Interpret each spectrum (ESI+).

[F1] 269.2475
{57.070   65 <C4H9+> / 64.978   18 / 69.070   67 <C5H9+> / 71.086   19 <C5H11+> / 80.948   49 / 81.070   13 <C6H9+> / 82.945   12 / 83.086   22 <C6H11+> / 85.101   21 <C6H13+> / 90.977   71 / 95.086   24 <C7H11+> / 97.101   37 <C7H13+> / 107.086   13 <C8H11+> / 109.102   100 <C8H13+> / 123.117   64 <C9H15+> / 127.112   20 <C8H15O+> / 135.118   17 <C10H15+> / 137.132   16 <C10H17+> / 151.148   12 <C11H19+> / 188.819   10 / 191.180   12 <C14H23+ loss of C3H10O2> / 269.247   11 <C17H33O2+ precursor>}
The ion is C17H33O2+. Retention time: 319 s.

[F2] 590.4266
{57.070   15 <C4H9+> / 71.086   40 <C5H11+> / 85.101   22 <C6H13+> / 87.044   17 <C4H7O2+> / 89.060   100 / 121.065   29 <C8H9O+> / 133.086   75 / 147.081   10 <C10H11O+> / 165.091   20 <C10H13O2+> / 177.112   14 / 247.205   17 <C17H27O+> / 291.232   28 <C19H31O2+>}
Level 3: related to the [M+NH4]+ ion of Nonoxynol-9, CCCCCCCCCc1ccc(OCCOCCOCCOCCOCCOCCOCCOCCOCCO)cc1, with -C2H4O (-44.0262 Da). So [M+NH4]+ of C31H56O9. Retention time: 323 s.

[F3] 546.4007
{57.070   15 <C4H9+> / 71.086   44 <C5H11+> / 85.101   19 <C6H13+> / 87.044   11 <C4H7O2+> / 89.060   100 / 90.977   5 / 121.065   27 <C8H9O+> / 133.086   65 / 147.081   5 <C10H11O+> / 165.092   18 <C10H13O2+> / 177.112   12 / 209.117   5 <C12H17O3+> / 247.206   19 <C17H27O+> / 291.232   27 <C19H31O2+> / 292.233   5 / 403.233   14 <C20H35O8+> / 529.374   13 <C29H53O8+ loss of NH3>}
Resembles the [M+NH4]+ spectrum of Nonoxynol-9 (CCCCCCCCCc1ccc(OCCOCCOCCOCCOCCOCCOCCOCCOCCO)cc1, m/z 634.4525); the precursor differs by -C4H8O2. Ion C29H56NO8+, neutral C29H52O8. The scaffold is a hypothesis. Retention time: 324 s.

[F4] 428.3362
{55.055   13 <C4H7+> / 57.070   30 <C4H9+> / 67.055   30 <C5H7+> / 69.070   47 <C5H9+> / 71.086   15 <C5H11+> / 80.948   25 / 81.070   87 <C6H9+> / 83.086   49 <C6H11+> / 85.101   13 <C6H13+> / 90.977   32 / 95.086   70 <C7H11+> / 97.101   61 <C7H13+> / 109.101   53 <C8H13+> / 111.117   15 <C8H15+> / 121.102   16 <C9H13+> / 123.117   13 <C9H15+> / 135.117   24 <C10H15+> / 137.132   13 <C10H17+> / 301.289   27 <C22H37+> / 319.299   100 <C22H39O+> / 320.303   28 / 336.326   74 <C22H42NO+ loss of C2H4O4>}
The ion is C24H46NO5+. Retention time: 331 s.

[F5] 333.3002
{57.070   13 <C4H9+> / 58.066   42 / 59.050   4 <C3H7O+> / 71.086   12 <C5H11+> / 85.101   6 <C6H13+> / 89.060   31 / 91.054   100 <C7H7+> / 92.058   5 / 151.096   11 <C6H15O4+> / 240.268   56 / 241.272   11 / 286.860   12 / 291.865   18 / 309.877   14 / 316.133   12}
Likely formula C19H40O4 ([M+H]+, ion C19H41O4+). Likely class: Organooxygen compounds. Retention time: 338 s.
Structure candidates for C19H40O4 [M+H]+, most likely first: 2-[2-(2-tridecoxyethoxy)ethoxy]ethanol, CCCCCCCCCCCCCOCCOCCOCCO (0.50); 2-[2-[2-(11-methyldodecoxy)ethoxy]ethoxy]ethanol, CC(C)CCCCCCCCCCOCCOCCOCCO (0.05); none of these (0.45)

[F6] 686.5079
{57.070   19 <C4H9+> / 59.050   5 <C3H7O+> / 71.086   17 <C5H11+> / 73.029   100 <C3H5O2+> / 85.101   14 <C6H13+> / 89.060   43 <C4H9O2+> / 117.091   4 <C6H13O2+> / 133.086   23 <C6H13O3+> / 177.112   5 <C8H17O4+> / 205.107   4 <C9H17O5+>}
Likely formula C34H68O12 ([M+NH4]+, ion C34H72NO12+). Likely class: Carboxylic acids and derivatives. Retention time: 339 s.
Structure candidates for C34H68O12 [M+NH4]+, most likely first: CCCCCCCCCCCCCOCCOCCOCCOCCOCCOCCOCCOCCOCCOCCC(=O)O (0.17); CCCCCCCCCCCCCOCCOCCOCCOCCOCCOCCOCCOCCOCCOCCOC=O (in silico) (0.12); none of these (0.71)

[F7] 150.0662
{67.029   6 <C3H3N2+ loss of C4H5NO> / 68.014   2 <C3H2NO+ loss of C4H6N2> / 68.050   27 <C4H6N+ loss of C3H2N2O> / 80.050   6 <C5H6N+ loss of C2H2N2O> / 81.045   2 <C4H5N2+ loss of C3H3NO> / 87.004   2 / 89.060   8 / 107.060   9 <C6H7N2+ loss of HNCO> / 108.056   9 <C5H6N3+ loss of C2H2O> / 109.040   11 <C5H5N2O+ loss of C2H3N> / 109.076   15 / 110.061   11 <C6H8NO+ loss of CN2> / 110.084   3 / 121.076   6 / 122.060   2 / 122.072   2 <C6H8N3+ loss of CO> / 122.964   2 / 123.055   8 <C6H7N2O+ loss of HCN> / 123.092   14 / 133.040   3 <C7H5N2O+ loss of NH3> / 133.076   6 / 150.066   100 <C7H8N3O+ precursor>}
The ion is C7H8N3O+. Retention time: 358 s.

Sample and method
Mass spectrometer: Q Exactive
Run type: blank
Data set: ONR MouseStudy
Repository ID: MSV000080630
